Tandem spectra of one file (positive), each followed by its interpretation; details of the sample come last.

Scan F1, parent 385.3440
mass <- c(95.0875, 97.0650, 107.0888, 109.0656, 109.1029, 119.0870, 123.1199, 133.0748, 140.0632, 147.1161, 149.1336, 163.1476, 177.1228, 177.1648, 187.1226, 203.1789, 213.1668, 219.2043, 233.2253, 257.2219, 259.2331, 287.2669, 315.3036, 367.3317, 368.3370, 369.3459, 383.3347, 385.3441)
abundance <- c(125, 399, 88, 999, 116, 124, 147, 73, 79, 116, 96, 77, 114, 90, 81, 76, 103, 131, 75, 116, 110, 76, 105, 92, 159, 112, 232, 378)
annotation <- c(NA, "C6H9O+", NA, "C7H9O+", NA, NA, NA, NA, NA, "C11H15+", NA, "C12H19+", NA, "C13H21+", NA, "C15H23+", NA, NA, "C17H29+", NA, NA, NA, "C23H39+", NA, NA, NA, NA, "precursor")
Result: The ion is C27H45O+. Class: Steroids and steroid derivatives. Estimated probability 1.00. Elutes at 13.7 min.

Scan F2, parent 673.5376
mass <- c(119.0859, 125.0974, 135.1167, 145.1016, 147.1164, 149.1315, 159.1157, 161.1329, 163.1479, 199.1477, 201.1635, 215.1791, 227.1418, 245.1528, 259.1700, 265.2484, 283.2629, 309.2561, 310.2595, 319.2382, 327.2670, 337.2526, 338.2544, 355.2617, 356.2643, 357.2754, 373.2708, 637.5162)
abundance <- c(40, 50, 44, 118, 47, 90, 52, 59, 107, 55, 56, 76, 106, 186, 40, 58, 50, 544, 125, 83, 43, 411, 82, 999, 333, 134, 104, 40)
annotation <- c("C9H11+", NA, "C10H15+", "C11H13+", "C11H15+", "C11H17+", NA, "C12H17+", "C12H19+", "C15H19+", "C15H21+", "C16H23+", "C16H19O+", "C16H21O2+", NA, NA, "C18H35O2+", "C23H33+", NA, NA, "C23H35O+", "C24H33O+", NA, "C24H35O2+", NA, NA, NA, "C42H69O4+")
Result: C42H73O6+; most likely C42H72O6 as [M+H]+. No structure assigned. Class: Steroids and steroid derivatives. Estimated probability 0.96. Elutes at 12.8 min.
Ranked candidates for C42H72O6 [M+H]+: 0.09 CCCCCCC(O)CCCCCCCCCCC(=O)OC1CCC2(C)C(CCC3C2CC(=O)C2(C)C(C(C)CCC(=O)O)CCC32)C1 (in silico); 0.07 CCCCCCCCC=CCCCCCCCC(=O)OC1CCC2(C)C(C1)CC(O)C1C2CC(O)C2(C)C(C(C)CCC(=O)O)CCC12; 0.84 none of these

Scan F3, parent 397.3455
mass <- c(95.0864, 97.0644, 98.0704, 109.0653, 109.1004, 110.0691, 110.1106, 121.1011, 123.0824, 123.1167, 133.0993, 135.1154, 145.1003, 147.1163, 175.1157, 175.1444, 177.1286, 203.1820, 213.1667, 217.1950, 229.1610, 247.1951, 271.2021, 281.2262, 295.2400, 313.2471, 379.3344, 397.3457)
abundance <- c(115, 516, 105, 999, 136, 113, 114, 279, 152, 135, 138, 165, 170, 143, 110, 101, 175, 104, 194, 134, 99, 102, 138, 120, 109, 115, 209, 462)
annotation <- c("C7H11+", "C6H9O+", NA, "C7H9O+", "C8H13+", NA, NA, "C9H13+", NA, "C9H15+", NA, NA, "C11H13+", "C11H15+", NA, NA, "C12H17O+", NA, NA, "C16H25+", NA, NA, NA, "C21H29+", NA, NA, "C28H43+", "precursor")
Result: The ion is C28H45O+. Class: Steroids and steroid derivatives. Estimated probability 0.98. Elutes at 12.9 min.

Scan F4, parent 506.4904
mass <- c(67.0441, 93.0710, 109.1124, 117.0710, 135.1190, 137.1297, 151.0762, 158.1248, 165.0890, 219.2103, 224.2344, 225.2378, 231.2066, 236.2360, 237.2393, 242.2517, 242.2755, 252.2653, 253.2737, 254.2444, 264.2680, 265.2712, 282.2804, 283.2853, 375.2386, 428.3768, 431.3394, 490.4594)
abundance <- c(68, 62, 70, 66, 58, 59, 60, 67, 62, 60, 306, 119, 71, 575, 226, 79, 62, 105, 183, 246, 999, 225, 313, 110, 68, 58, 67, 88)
annotation <- c(NA, NA, NA, NA, NA, NA, "C9H11O2+", NA, NA, "C16H27+", NA, NA, NA, "C16H30N+", NA, NA, NA, NA, NA, NA, "C18H34N+", NA, "C18H36NO+", NA, NA, NA, NA, "C32H60NO2+")
Result: Level 3: Cer 33:1;O2 | C33H65NO3 | [M+H-H2O]+. Elutes at 13.4 min.

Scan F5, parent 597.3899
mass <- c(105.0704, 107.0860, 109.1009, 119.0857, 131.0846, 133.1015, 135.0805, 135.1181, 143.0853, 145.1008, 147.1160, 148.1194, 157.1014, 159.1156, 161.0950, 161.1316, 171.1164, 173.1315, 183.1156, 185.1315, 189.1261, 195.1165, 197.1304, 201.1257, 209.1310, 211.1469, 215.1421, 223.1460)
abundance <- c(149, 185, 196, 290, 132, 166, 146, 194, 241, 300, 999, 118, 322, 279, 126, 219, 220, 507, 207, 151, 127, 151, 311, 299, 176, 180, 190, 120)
annotation <- c("C8H9+", "C8H11+", "C8H13+", "C9H11+", "C10H11+", "C10H13+", "C9H11O+", NA, "C11H11+", "C11H13+", "C11H15+", NA, "C12H13+", NA, NA, "C12H17+", "C13H15+", "C13H17+", NA, "C14H17+", NA, "C15H15+", NA, NA, NA, "C16H19+", "C15H19O+", NA)
Result: The ion is C40H53O4+. Class: Prenol lipids. Estimated probability 1.00. Elutes at 11.5 min.

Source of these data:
Organism or sample type: Homo sapiens
Mass spectrometer: maXis
Study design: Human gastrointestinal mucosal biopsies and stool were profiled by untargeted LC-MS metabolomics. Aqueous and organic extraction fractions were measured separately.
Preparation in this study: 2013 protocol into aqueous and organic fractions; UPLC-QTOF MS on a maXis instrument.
Sample: material: gastrointestinal mucosal biopsy or stool; method: aqueous extract, maXis
Dataset: Human dataset
Repository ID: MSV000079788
